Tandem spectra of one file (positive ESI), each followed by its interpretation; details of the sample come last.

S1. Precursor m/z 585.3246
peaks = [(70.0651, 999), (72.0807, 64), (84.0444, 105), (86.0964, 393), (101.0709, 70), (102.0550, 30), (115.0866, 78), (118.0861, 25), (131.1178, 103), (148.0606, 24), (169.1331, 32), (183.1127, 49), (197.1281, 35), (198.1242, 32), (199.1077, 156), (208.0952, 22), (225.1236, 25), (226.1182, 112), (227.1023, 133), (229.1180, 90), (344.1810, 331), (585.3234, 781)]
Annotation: C26H45N6O9+; most likely C26H44N6O9 as [M+H]+. No structure assigned. Observed at 224 s.
Annotated peaks: m/z 70.0651 C4H8N+ | m/z 72.0807 C4H10N+ | m/z 84.0444 C4H6NO+ | m/z 86.0964 C5H12N+ | m/z 101.0709 C4H9N2O+ | m/z 115.0866 C5H11N2O+ | m/z 131.1178 C6H15N2O+ | m/z 183.1127 C9H15N2O2+ | m/z 199.1077 C9H15N2O3+ | m/z 226.1182 C10H16N3O3+ | m/z 227.1023 C10H15N2O4+ | m/z 229.1180 C10H17N2O4+ | m/z 344.1810 C15H26N3O6+ | m/z 585.3234 C26H45N6O9+ (precursor)
Possible structures for C26H44N6O9 [M+H]+ (probability): CC(C)CC(N)C(=O)NC(CCC(N)=O)C(=O)N1CCCC1C(=O)NC(CCC(=O)O)C(=O)NC(C(=O)O)C(C)C (in silico): 10% | none of these: 90%

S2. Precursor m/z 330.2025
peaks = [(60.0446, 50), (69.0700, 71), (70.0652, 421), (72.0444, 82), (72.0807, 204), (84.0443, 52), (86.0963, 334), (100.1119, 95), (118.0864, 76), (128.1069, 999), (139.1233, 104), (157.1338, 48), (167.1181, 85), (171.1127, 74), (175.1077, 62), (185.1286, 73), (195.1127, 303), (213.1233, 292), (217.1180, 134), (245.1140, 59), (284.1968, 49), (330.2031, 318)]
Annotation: C15H28N3O5+; most likely C15H27N3O5 as [M+H]+. No structure assigned. Observed at 253 s.
Annotated peaks: m/z 60.0446 C2H6NO+ | m/z 69.0700 C5H9+ | m/z 70.0652 C4H8N+ | m/z 72.0444 C3H6NO+ | m/z 72.0807 C4H10N+ | m/z 84.0443 C4H6NO+ | m/z 86.0963 C5H12N+ | m/z 100.1119 C6H14N+ | m/z 118.0864 C5H12NO2+ | m/z 128.1069 C7H14NO+ | m/z 139.1233 C8H15N2+ | m/z 157.1338 C8H17N2O+ | m/z 167.1181 C9H15N2O+ | m/z 171.1127 C8H15N2O2+ | m/z 175.1077 C7H15N2O3+ | m/z 185.1286 C9H17N2O2+ | m/z 195.1127 C10H15N2O2+ | m/z 213.1233 C10H17N2O3+ | m/z 217.1180 C9H17N2O4+ | m/z 245.1140 C10H17N2O5+ (C5H11N lost) | m/z 284.1968 C14H26N3O3+ (CH2O2 lost) | m/z 330.2031 C15H28N3O5+ (precursor)

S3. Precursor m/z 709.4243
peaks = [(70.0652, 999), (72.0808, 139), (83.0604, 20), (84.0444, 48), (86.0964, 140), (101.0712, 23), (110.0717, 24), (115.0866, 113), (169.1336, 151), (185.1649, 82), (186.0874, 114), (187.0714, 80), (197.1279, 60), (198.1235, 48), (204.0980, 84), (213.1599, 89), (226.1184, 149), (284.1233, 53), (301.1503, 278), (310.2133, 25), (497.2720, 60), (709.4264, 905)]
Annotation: C33H57N8O9+; most likely C33H56N8O9 as [M+H]+. No structure assigned. Observed at 241 s.
Annotated peaks: m/z 70.0652 C4H8N+ | m/z 72.0808 C4H10N+ | m/z 84.0444 C4H6NO+ | m/z 86.0964 C5H12N+ | m/z 115.0866 C5H11N2O+ | m/z 169.1336 C9H17N2O+ | m/z 185.1649 C10H21N2O+ | m/z 186.0874 C7H12N3O3+ | m/z 187.0714 C7H11N2O4+ | m/z 197.1279 C10H17N2O2+ | m/z 198.1235 C9H16N3O2+ | m/z 204.0980 C7H14N3O4+ | m/z 213.1599 C11H21N2O2+ | m/z 226.1184 C10H16N3O3+ | m/z 284.1233 C12H18N3O5+ | m/z 497.2720 C22H37N6O7+ | m/z 709.4264 C33H57N8O9+ (precursor)

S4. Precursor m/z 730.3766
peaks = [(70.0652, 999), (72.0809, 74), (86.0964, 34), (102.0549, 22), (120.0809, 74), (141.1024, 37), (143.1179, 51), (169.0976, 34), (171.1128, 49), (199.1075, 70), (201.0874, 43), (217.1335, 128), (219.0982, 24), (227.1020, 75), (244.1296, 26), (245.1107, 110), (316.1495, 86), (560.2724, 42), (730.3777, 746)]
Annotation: C35H52N7O10+; most likely C35H51N7O10 as [M+H]+. No structure assigned. Class: Carboxylic acids and derivatives. Observed at 252 s.
Annotated peaks: m/z 70.0652 C4H8N+ | m/z 72.0809 C4H10N+ | m/z 120.0809 C8H10N+ | m/z 143.1179 C7H15N2O+ | m/z 171.1128 C8H15N2O2+ | m/z 199.1075 C9H15N2O3+ | m/z 217.1335 C13H17N2O+ | m/z 227.1020 C10H15N2O4+ | m/z 316.1495 C13H22N3O6+ | m/z 560.2724 C27H38N5O8+ | m/z 730.3777 C35H52N7O10+ (precursor)
Possible structures for C35H51N7O10 [M+H]+ (probability): CC(C)CC(NC(=O)CN)C(=O)NC(C)C(=O)N1CCCC1C(=O)NC(Cc1ccccc1)C(=O)N1CCCC1C(=O)NC(CCC(=O)O)C(=O)O (in silico): 15% | none of these: 85%

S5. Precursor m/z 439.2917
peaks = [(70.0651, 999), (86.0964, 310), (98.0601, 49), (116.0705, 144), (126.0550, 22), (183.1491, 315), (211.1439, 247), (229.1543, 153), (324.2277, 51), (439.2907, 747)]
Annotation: C22H39N4O5+; most likely C22H38N4O5 as [M+H]+. No structure assigned. Observed at 263 s.
Annotated peaks: m/z 70.0651 C4H8N+ | m/z 86.0964 C5H12N+ | m/z 98.0601 C5H8NO+ | m/z 116.0705 C5H10NO2+ | m/z 183.1491 C10H19N2O+ | m/z 211.1439 C11H19N2O2+ | m/z 229.1543 C11H21N2O3+ | m/z 324.2277 C17H30N3O3+ | m/z 439.2907 C22H39N4O5+ (precursor)
Possible structures for C22H38N4O5 [M+H]+ (probability): CC(C)CC(N)C(=O)N1CCCC1C(=O)N1CCCC1C(=O)NC(CC(C)C)C(=O)O: 4% | CCC(C)C(NC(=O)C1CCCN1C(=O)C1CCCN1C(=O)C(N)CC(C)C)C(=O)O (in silico): 4% | CCC(C)C(N)C(=O)N1CCCC1C(=O)N1CCCC1C(=O)NC(C(=O)O)C(C)CC (in silico): 3% | CCC(C)C(N)C(=O)N1CCCC1C(=O)N1CCCC1C(=O)NC(CC(C)C)C(=O)O (in silico): 3% | none of these: 86%

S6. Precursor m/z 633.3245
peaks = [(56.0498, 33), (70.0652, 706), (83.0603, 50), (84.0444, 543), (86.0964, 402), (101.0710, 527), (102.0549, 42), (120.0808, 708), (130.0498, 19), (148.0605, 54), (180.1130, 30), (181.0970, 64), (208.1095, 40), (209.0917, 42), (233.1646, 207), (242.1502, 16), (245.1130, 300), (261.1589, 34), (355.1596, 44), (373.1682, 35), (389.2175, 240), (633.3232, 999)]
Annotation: C30H45N6O9+; most likely C30H44N6O9 as [M+H]+. No structure assigned. Class: Polypeptides. Observed at 229 s.
Annotated peaks: m/z 56.0498 C3H6N+ | m/z 70.0652 C4H8N+ | m/z 83.0603 C4H7N2+ | m/z 84.0444 C4H6NO+ | m/z 86.0964 C5H12N+ | m/z 101.0710 C4H9N2O+ | m/z 102.0549 C4H8NO2+ | m/z 120.0808 C8H10N+ | m/z 148.0605 C5H10NO4+ | m/z 180.1130 C9H14N3O+ | m/z 181.0970 C9H13N2O2+ | m/z 209.0917 C10H13N2O3+ | m/z 233.1646 C14H21N2O+ | m/z 245.1130 C10H17N2O5+ | m/z 261.1589 C15H21N2O2+ | m/z 355.1596 C15H23N4O6+ | m/z 373.1682 C10H25N6O9+ | m/z 633.3232 C30H45N6O9+ (precursor)
Possible structures for C30H44N6O9 [M+H]+ (probability): CC(C)CC(NC(=O)C(N)Cc1ccccc1)C(=O)NC(CCC(N)=O)C(=O)N1CCCC1C(=O)NC(CCC(=O)O)C(=O)O (in silico): 19% | none of these: 81%

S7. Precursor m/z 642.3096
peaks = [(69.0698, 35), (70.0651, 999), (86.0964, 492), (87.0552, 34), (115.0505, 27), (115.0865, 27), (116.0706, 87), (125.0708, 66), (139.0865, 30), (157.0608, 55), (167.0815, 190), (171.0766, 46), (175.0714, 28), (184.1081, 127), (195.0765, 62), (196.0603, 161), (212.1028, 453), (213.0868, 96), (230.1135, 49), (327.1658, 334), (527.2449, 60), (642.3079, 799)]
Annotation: C27H44N7O11+; most likely C27H43N7O11 as [M+H]+. No structure assigned. Observed at 216 s.
Annotated peaks: m/z 70.0651 C4H8N+ | m/z 86.0964 C5H12N+ | m/z 116.0706 C5H10NO2+ | m/z 125.0708 C6H9N2O+ | m/z 157.0608 C6H9N2O3+ | m/z 167.0815 C8H11N2O2+ | m/z 171.0766 C7H11N2O3+ | m/z 184.1081 C8H14N3O2+ | m/z 195.0765 C9H11N2O3+ | m/z 196.0603 C9H10NO4+ | m/z 212.1028 C9H14N3O3+ | m/z 213.0868 C9H13N2O4+ | m/z 230.1135 C9H16N3O4+ | m/z 527.2449 C22H35N6O9+ | m/z 642.3079 C27H44N7O11+ (precursor)

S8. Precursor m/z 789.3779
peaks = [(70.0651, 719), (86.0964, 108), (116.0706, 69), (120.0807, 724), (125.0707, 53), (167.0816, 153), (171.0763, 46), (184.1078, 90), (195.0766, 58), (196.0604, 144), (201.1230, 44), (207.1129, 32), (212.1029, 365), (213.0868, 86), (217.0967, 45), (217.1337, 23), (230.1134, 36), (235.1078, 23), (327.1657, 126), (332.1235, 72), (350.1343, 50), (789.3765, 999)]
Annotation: Composition C36H53N8O12+; not identified further. Observed at 240 s.
Annotated peaks: m/z 70.0651 C4H8N+ | m/z 86.0964 C5H12N+ | m/z 116.0706 C5H10NO2+ | m/z 120.0807 C8H10N+ | m/z 125.0707 C6H9N2O+ | m/z 167.0816 C8H11N2O2+ | m/z 171.0763 C7H11N2O3+ | m/z 184.1078 C8H14N3O2+ | m/z 195.0766 C9H11N2O3+ | m/z 196.0604 C9H10NO4+ | m/z 201.1230 C9H17N2O3+ | m/z 207.1129 C11H15N2O2+ | m/z 212.1029 C9H14N3O3+ | m/z 213.0868 C9H13N2O4+ | m/z 217.0967 C12H13N2O2+ | m/z 230.1134 C9H16N3O4+ | m/z 332.1235 C16H18N3O5+ | m/z 350.1343 C16H20N3O6+ | m/z 789.3765 C36H53N8O12+ (precursor)

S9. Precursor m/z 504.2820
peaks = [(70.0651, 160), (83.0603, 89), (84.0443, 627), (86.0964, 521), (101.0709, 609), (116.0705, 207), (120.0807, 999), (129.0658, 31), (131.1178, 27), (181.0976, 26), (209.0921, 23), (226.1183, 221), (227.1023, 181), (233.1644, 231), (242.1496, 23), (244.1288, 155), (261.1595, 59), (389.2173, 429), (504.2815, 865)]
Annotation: C25H38N5O6+; most likely C25H37N5O6 as [M+H]+. No structure assigned. Observed at 239 s.
Annotated peaks: m/z 70.0651 C4H8N+ | m/z 83.0603 C4H7N2+ | m/z 84.0443 C4H6NO+ | m/z 86.0964 C5H12N+ | m/z 101.0709 C4H9N2O+ | m/z 116.0705 C5H10NO2+ | m/z 120.0807 C8H10N+ | m/z 226.1183 C10H16N3O3+ | m/z 227.1023 C10H15N2O4+ | m/z 233.1644 C14H21N2O+ | m/z 244.1288 C10H18N3O4+ | m/z 261.1595 C15H21N2O2+ | m/z 389.2173 C20H29N4O4+ | m/z 504.2815 C25H38N5O6+ (precursor)
Possible structures for C25H37N5O6 [M+H]+ (probability): CC(C)CC(NC(=O)C(N)Cc1ccccc1)C(=O)NC(CCC(N)=O)C(=O)N1CCCC1C(=O)O (in silico): 19% | none of these: 81%

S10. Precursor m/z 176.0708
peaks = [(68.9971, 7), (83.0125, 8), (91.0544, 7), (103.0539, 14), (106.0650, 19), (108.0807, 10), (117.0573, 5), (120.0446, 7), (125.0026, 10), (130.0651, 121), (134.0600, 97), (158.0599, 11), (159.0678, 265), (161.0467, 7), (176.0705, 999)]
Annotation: C10H10NO2+; most likely C10H9NO2 as [M+H]+. No structure assigned. Class: Quinolines and derivatives. Observed at 224 s.
Annotated peaks: m/z 103.0539 C8H7+ (C2H3NO2 lost) | m/z 106.0650 C7H8N+ (C3H2O2 lost) | m/z 130.0651 C9H8N+ (CH2O2 lost) | m/z 134.0600 C8H8NO+ (C2H2O lost) | m/z 158.0599 C10H8NO+ (H2O lost) | m/z 159.0678 C10H9NO+• | m/z 176.0705 C10H10NO2+ (precursor)
Possible structures for C10H9NO2 [M+H]+ (probability): 1-hydroxy-2-methylquinolin-4-one, Cc1cc(=O)c2ccccc2n1O: 46% | none of these: 54%

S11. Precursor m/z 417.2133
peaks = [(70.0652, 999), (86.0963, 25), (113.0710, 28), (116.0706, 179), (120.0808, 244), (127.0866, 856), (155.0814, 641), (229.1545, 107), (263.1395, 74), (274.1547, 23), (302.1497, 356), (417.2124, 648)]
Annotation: C21H29N4O5+; most likely C21H28N4O5 as [M+H]+. No structure assigned. Class: Polypeptides. Observed at 245 s.
Annotated peaks: m/z 70.0652 C4H8N+ | m/z 116.0706 C5H10NO2+ | m/z 120.0808 C8H10N+ | m/z 127.0866 C6H11N2O+ | m/z 155.0814 C7H11N2O2+ | m/z 229.1545 C11H21N2O3+ | m/z 263.1395 C14H19N2O3+ | m/z 302.1497 C16H20N3O3+ | m/z 417.2124 C21H29N4O5+ (precursor)
Possible structures for C21H28N4O5 [M+H]+ (probability): NCC(=O)N1CCCC1C(=O)NC(Cc1ccccc1)C(=O)N1CCCC1C(=O)O (in silico): 21% | none of these: 79%

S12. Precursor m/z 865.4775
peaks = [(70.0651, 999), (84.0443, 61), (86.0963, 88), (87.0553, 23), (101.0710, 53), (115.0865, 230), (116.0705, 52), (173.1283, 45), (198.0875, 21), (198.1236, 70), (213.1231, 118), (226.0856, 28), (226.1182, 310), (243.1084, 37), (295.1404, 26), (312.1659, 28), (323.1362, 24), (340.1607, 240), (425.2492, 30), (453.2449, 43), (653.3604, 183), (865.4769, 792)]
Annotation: C39H65N10O12+; most likely C39H64N10O12 as [M+H]+. No structure assigned. Observed at 237 s.
Annotated peaks: m/z 70.0651 C4H8N+ | m/z 84.0443 C4H6NO+ | m/z 86.0963 C5H12N+ | m/z 101.0710 C4H9N2O+ | m/z 115.0865 C5H11N2O+ | m/z 116.0705 C5H10NO2+ | m/z 173.1283 C8H17N2O2+ | m/z 198.1236 C9H16N3O2+ | m/z 213.1231 C10H17N2O3+ | m/z 226.1182 C10H16N3O3+ | m/z 653.3604 C29H49N8O9+ | m/z 865.4769 C39H65N10O12+ (precursor)

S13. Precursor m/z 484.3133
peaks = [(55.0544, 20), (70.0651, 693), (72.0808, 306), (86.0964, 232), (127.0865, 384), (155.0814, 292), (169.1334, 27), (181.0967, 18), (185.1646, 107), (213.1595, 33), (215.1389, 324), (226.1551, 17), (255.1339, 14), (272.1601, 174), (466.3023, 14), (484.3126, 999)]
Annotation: C23H42N5O6+; most likely C23H41N5O6 as [M+H]+. No structure assigned. Class: Polypeptides. Observed at 242 s.
Annotated peaks: m/z 70.0651 C4H8N+ | m/z 72.0808 C4H10N+ | m/z 86.0964 C5H12N+ | m/z 127.0865 C6H11N2O+ | m/z 155.0814 C7H11N2O2+ | m/z 185.1646 C10H21N2O+ | m/z 213.1595 C11H21N2O2+ | m/z 215.1389 C10H19N2O3+ | m/z 272.1601 C12H22N3O4+ | m/z 484.3126 C23H42N5O6+ (precursor)
Possible structures for C23H41N5O6 [M+H]+ (probability): CC(C)CC(NC(=O)C(N)C(C)C)C(=O)NCC(=O)N1CCCC1C(=O)NC(C(=O)O)C(C)C: 47% | CCC(C)C(NC(=O)C(N)C(C)C)C(=O)NCC(=O)N1CCCC1C(=O)NC(C(=O)O)C(C)C (in silico): 4% | CCC(C)C(N)C(=O)NC(C(=O)NCC(=O)N1CCCC1C(=O)NC(C(=O)O)C(C)C)C(C)C (in silico): 4% | none of these: 45%

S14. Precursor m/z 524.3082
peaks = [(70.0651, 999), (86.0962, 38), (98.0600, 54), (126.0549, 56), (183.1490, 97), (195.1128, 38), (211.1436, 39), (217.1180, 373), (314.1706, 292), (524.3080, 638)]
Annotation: C25H42N5O7+; most likely C25H41N5O7 as [M+H]+. No structure assigned. Observed at 216 s.
Annotated peaks: m/z 70.0651 C4H8N+ | m/z 98.0600 C5H8NO+ | m/z 126.0549 C6H8NO2+ | m/z 183.1490 C10H19N2O+ | m/z 217.1180 C9H17N2O4+ | m/z 314.1706 C14H24N3O5+ | m/z 524.3080 C25H42N5O7+ (precursor)
Possible structures for C25H41N5O7 [M+H]+ (probability): CCC(C)C(NC(=O)C1CCCN1)C(=O)N1CCCC1C(=O)N1CCCC1C(=O)NC(C(=O)O)C(C)O (in silico): 13% | none of these: 87%

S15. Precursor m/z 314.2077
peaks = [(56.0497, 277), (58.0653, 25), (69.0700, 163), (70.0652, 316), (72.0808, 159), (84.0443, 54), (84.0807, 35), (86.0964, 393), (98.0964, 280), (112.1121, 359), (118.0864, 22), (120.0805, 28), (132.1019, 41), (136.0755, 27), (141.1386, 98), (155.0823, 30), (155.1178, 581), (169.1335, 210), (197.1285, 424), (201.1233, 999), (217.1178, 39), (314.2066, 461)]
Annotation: C15H28N3O4+; most likely C15H27N3O4 as [M+H]+. No structure assigned. Observed at 230 s.
Annotated peaks: m/z 56.0497 C3H6N+ | m/z 69.0700 C5H9+ | m/z 70.0652 C4H8N+ | m/z 72.0808 C4H10N+ | m/z 84.0443 C4H6NO+ | m/z 86.0964 C5H12N+ | m/z 98.0964 C6H12N+ | m/z 112.1121 C7H14N+ | m/z 132.1019 C6H14NO2+ | m/z 141.1386 C8H17N2+ | m/z 155.1178 C8H15N2O+ | m/z 169.1335 C9H17N2O+ | m/z 197.1285 C10H17N2O2+ | m/z 201.1233 C9H17N2O3+ | m/z 314.2066 C15H28N3O4+ (precursor)

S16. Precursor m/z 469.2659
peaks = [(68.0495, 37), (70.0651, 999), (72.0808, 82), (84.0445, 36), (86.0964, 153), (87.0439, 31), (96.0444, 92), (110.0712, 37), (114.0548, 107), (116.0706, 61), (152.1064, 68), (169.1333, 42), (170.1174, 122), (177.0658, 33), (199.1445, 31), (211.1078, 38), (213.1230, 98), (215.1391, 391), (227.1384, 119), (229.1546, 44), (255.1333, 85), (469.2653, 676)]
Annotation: Composition C22H37N4O7+; not identified further. Observed at 254 s.
Annotated peaks: m/z 70.0651 C4H8N+ | m/z 72.0808 C4H10N+ | m/z 86.0964 C5H12N+ | m/z 96.0444 C5H6NO+ | m/z 114.0548 C5H8NO2+ | m/z 116.0706 C5H10NO2+ | m/z 152.1064 C9H14NO+ | m/z 169.1333 C9H17N2O+ | m/z 170.1174 C9H16NO2+ | m/z 213.1230 C10H17N2O3+ | m/z 215.1391 C10H19N2O3+ | m/z 227.1384 C11H19N2O3+ | m/z 229.1546 C11H21N2O3+ | m/z 255.1333 C12H19N2O4+ | m/z 469.2653 C22H37N4O7+ (precursor)

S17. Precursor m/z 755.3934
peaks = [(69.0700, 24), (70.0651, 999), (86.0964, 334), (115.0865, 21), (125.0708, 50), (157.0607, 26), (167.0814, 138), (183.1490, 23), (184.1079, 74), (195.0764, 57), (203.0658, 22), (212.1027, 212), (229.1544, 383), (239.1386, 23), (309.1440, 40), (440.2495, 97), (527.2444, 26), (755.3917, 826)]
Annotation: C33H55N8O12+; most likely C33H54N8O12 as [M+H]+. No structure assigned. Class: Peptidomimetics. Observed at 249 s.
Annotated peaks: m/z 70.0651 C4H8N+ | m/z 86.0964 C5H12N+ | m/z 125.0708 C6H9N2O+ | m/z 167.0814 C8H11N2O2+ | m/z 184.1079 C8H14N3O2+ | m/z 195.0764 C9H11N2O3+ | m/z 212.1027 C9H14N3O3+ | m/z 229.1544 C11H21N2O3+ | m/z 755.3917 C33H55N8O12+ (precursor)
Possible structures for C33H54N8O12 [M+H]+ (probability): CCC(C)C(NC(=O)C1CCCN1C(=O)C(CC(N)=O)NC(=O)C1CCCN1C(=O)C(NC(=O)C(CC(=O)O)NC(=O)C(N)CO)C(C)CC)C(=O)O (in silico): 10% | none of these: 90%

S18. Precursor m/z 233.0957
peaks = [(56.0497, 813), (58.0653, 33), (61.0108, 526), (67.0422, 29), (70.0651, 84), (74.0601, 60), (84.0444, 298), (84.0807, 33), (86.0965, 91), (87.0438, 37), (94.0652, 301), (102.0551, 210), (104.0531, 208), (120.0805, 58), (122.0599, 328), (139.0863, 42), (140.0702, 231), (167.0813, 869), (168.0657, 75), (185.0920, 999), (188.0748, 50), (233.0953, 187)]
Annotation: Composition C9H17N2O3S+; not identified further. Class: Carboxylic acids and derivatives. Observed at 233 s.
Annotated peaks: m/z 56.0497 C3H6N+ | m/z 61.0108 C2H5S+ | m/z 70.0651 C4H8N+ | m/z 74.0601 C3H8NO+ | m/z 84.0444 C4H6NO+ | m/z 86.0965 C5H12N+ | m/z 94.0652 C6H8N+ | m/z 102.0551 C4H8NO2+ | m/z 104.0531 C4H10NS+ | m/z 120.0805 C8H10N+ | m/z 122.0599 C7H8NO+ | m/z 139.0863 C7H11N2O+ (C2H6O2S lost) | m/z 140.0702 C7H10NO2+ (C2H7NOS lost) | m/z 167.0813 C8H11N2O2+ (CH6OS lost) | m/z 168.0657 C8H10NO3+ (CH7NS lost) | m/z 185.0920 C8H13N2O3+ (CH4S lost) | m/z 188.0748 C8H14NO2S+ (CH3NO lost) | m/z 233.0953 C9H17N2O3S+ (precursor)
Possible structures for C9H16N2O3S [M+H]+ (probability): CSCCC(N)C(=O)NC1(C(=O)O)CC1: 34% | none of these: 66%

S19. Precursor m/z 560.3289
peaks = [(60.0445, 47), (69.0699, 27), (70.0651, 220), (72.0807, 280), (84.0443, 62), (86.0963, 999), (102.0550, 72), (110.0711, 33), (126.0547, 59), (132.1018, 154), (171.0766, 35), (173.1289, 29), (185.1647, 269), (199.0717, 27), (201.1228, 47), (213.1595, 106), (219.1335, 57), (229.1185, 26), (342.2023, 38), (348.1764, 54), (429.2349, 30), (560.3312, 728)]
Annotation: C25H46N5O9+; most likely C25H45N5O9 as [M+H]+. No structure assigned. Observed at 237 s.
Annotated peaks: m/z 60.0445 C2H6NO+ | m/z 70.0651 C4H8N+ | m/z 72.0807 C4H10N+ | m/z 84.0443 C4H6NO+ | m/z 86.0963 C5H12N+ | m/z 102.0550 C4H8NO2+ | m/z 126.0547 C6H8NO2+ | m/z 132.1018 C6H14NO2+ | m/z 185.1647 C10H21N2O+ | m/z 201.1228 C9H17N2O3+ | m/z 213.1595 C11H21N2O2+ | m/z 219.1335 C9H19N2O4+ | m/z 348.1764 C14H26N3O7+ | m/z 560.3312 C25H46N5O9+ (precursor)

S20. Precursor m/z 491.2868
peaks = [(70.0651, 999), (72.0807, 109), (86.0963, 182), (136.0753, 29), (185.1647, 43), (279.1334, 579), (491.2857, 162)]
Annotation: C25H39N4O6+; most likely C25H38N4O6 as [M+H]+. No structure assigned. Observed at 236 s.
Annotated peaks: m/z 70.0651 C4H8N+ | m/z 72.0807 C4H10N+ | m/z 86.0963 C5H12N+ | m/z 185.1647 C10H21N2O+ | m/z 279.1334 C14H19N2O4+ | m/z 491.2857 C25H39N4O6+ (precursor)
Possible structures for C25H38N4O6 [M+H]+ (probability): CC(C)CC(NC(=O)C(N)C(C)C)C(=O)N1CCCC1C(=O)NC(Cc1ccc(O)cc1)C(=O)O (in silico): 7% | CCC(C)C(NC(=O)C(N)C(C)C)C(=O)N1CCCC1C(=O)NC(Cc1ccc(O)cc1)C(=O)O (in silico): 5% | none of these: 88%

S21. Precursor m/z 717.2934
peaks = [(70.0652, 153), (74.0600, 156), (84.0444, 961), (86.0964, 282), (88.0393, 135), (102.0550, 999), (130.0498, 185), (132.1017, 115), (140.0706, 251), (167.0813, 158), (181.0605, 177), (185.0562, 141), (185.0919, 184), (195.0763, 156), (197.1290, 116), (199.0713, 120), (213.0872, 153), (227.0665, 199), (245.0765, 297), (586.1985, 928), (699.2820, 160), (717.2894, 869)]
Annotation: C29H45N6O15+; most likely C29H44N6O15 as [M+H]+. No structure assigned. Observed at 232 s.
Annotated peaks: m/z 70.0652 C4H8N+ | m/z 74.0600 C3H8NO+ | m/z 84.0444 C4H6NO+ | m/z 86.0964 C5H12N+ | m/z 88.0393 C3H6NO2+ | m/z 102.0550 C4H8NO2+ | m/z 130.0498 C5H8NO3+ | m/z 132.1017 C6H14NO2+ | m/z 140.0706 C7H10NO2+ | m/z 167.0813 C8H11N2O2+ | m/z 181.0605 C8H9N2O3+ | m/z 185.0919 C8H13N2O3+ | m/z 195.0763 C9H11N2O3+ | m/z 197.1290 C10H17N2O2+ | m/z 199.0713 C8H11N2O4+ | m/z 213.0872 C9H13N2O4+ | m/z 227.0665 C9H11N2O5+ | m/z 245.0765 C9H13N2O6+ | m/z 586.1985 C23H32N5O13+ | m/z 699.2820 C29H43N6O14+ (H2O lost) | m/z 717.2894 C29H45N6O15+ (precursor)

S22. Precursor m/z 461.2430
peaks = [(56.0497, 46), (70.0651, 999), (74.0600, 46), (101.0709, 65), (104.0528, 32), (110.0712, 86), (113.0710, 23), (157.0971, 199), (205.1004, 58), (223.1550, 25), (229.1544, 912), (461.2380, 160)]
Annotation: Composition C20H37N4O6S+; not identified further. Class: Carboxylic acids and derivatives. Observed at 244 s.
Annotated peaks: m/z 56.0497 C3H6N+ | m/z 70.0651 C4H8N+ | m/z 74.0600 C3H8NO+ | m/z 101.0709 C4H9N2O+ | m/z 110.0712 C5H8N3+ | m/z 157.0971 C7H13N2O2+ | m/z 229.1544 C11H21N2O3+ | m/z 461.2380 C20H37N4O6S+ (precursor)

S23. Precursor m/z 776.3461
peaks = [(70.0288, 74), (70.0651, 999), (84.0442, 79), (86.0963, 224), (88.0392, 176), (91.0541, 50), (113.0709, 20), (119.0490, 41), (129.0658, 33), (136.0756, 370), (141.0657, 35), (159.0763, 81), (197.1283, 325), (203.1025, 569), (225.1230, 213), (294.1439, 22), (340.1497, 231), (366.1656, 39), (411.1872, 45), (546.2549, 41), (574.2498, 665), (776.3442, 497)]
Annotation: C35H50N7O13+; most likely C35H49N7O13 as [M+H]+. No structure assigned. Observed at 242 s.
Annotated peaks: m/z 70.0288 C3H4NO+ | m/z 70.0651 C4H8N+ | m/z 84.0442 C4H6NO+ | m/z 86.0963 C5H12N+ | m/z 88.0392 C3H6NO2+ | m/z 91.0541 C7H7+ | m/z 119.0490 C8H7O+ | m/z 136.0756 C8H10NO+ | m/z 159.0763 C6H11N2O3+ | m/z 197.1283 C10H17N2O2+ | m/z 203.1025 C8H15N2O4+ | m/z 225.1230 C11H17N2O3+ | m/z 340.1497 C15H22N3O6+ | m/z 776.3442 C35H50N7O13+ (precursor)
Possible structures for C35H49N7O13 [M+H]+ (probability): CC(C)CC(NC(=O)C1CCC(=O)N1)C(=O)NC(CC(=O)O)C(=O)NC(C)C(=O)NC(Cc1ccc(O)cc1)C(=O)N1CCCC1C(=O)NC(CO)C(=O)O (in silico): 13% | CCC(C)C(NC(=O)C1CCC(=O)N1)C(=O)NC(CC(=O)O)C(=O)NC(C)C(=O)NC(Cc1ccc(O)cc1)C(=O)N1CCCC1C(=O)NC(CO)C(=O)O (in silico): 5% | none of these: 82%

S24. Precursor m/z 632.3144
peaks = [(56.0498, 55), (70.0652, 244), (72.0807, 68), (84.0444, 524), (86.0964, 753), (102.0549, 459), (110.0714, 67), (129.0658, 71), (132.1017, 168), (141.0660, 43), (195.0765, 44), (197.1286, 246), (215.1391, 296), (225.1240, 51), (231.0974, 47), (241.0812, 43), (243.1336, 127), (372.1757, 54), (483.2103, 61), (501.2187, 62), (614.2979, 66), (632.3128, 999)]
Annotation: C27H46N5O12+; most likely C27H45N5O12 as [M+H]+. No structure assigned. Observed at 242 s.
Annotated peaks: m/z 56.0498 C3H6N+ | m/z 70.0652 C4H8N+ | m/z 72.0807 C4H10N+ | m/z 84.0444 C4H6NO+ | m/z 86.0964 C5H12N+ | m/z 102.0549 C4H8NO2+ | m/z 110.0714 C5H8N3+ | m/z 129.0658 C5H9N2O2+ | m/z 132.1017 C6H14NO2+ | m/z 141.0660 C6H9N2O2+ | m/z 195.0765 C9H11N2O3+ | m/z 197.1286 C10H17N2O2+ | m/z 215.1391 C10H19N2O3+ | m/z 225.1240 C11H17N2O3+ | m/z 231.0974 C9H15N2O5+ | m/z 241.0812 C10H13N2O5+ | m/z 243.1336 C11H19N2O4+ | m/z 372.1757 C16H26N3O7+ | m/z 501.2187 C21H33N4O10+ | m/z 632.3128 C27H46N5O12+ (precursor)

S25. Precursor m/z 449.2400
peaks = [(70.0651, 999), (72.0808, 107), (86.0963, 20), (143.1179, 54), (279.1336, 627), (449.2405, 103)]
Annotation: C22H33N4O6+; most likely C22H32N4O6 as [M+H]+. No structure assigned. Class: Polypeptides. Observed at 216 s.
Annotated peaks: m/z 70.0651 C4H8N+ | m/z 72.0808 C4H10N+ | m/z 143.1179 C7H15N2O+ | m/z 279.1336 C14H19N2O4+ | m/z 449.2405 C22H33N4O6+ (precursor)
Possible structures for C22H32N4O6 [M+H]+ (probability): CCC(C)C(NC(=O)CN)C(=O)N1CCCC1C(=O)NC(Cc1ccc(O)cc1)C(=O)O (in silico): 9% | CC(C)CC(NC(=O)CN)C(=O)N1CCCC1C(=O)NC(Cc1ccc(O)cc1)C(=O)O (in silico): 3% | none of these: 88%

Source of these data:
Sample origin: Pseudomonas aeruginosa
Acquired on: Q Exactive
Sample: health: cystic fibrosis clinical isolate; material: culture; extract: ethyl acetate then methanol; medium: Lysogeny Broth (LB); strain: isolate VVP6
Data set: P aeruginosa specialized metabolome
Repository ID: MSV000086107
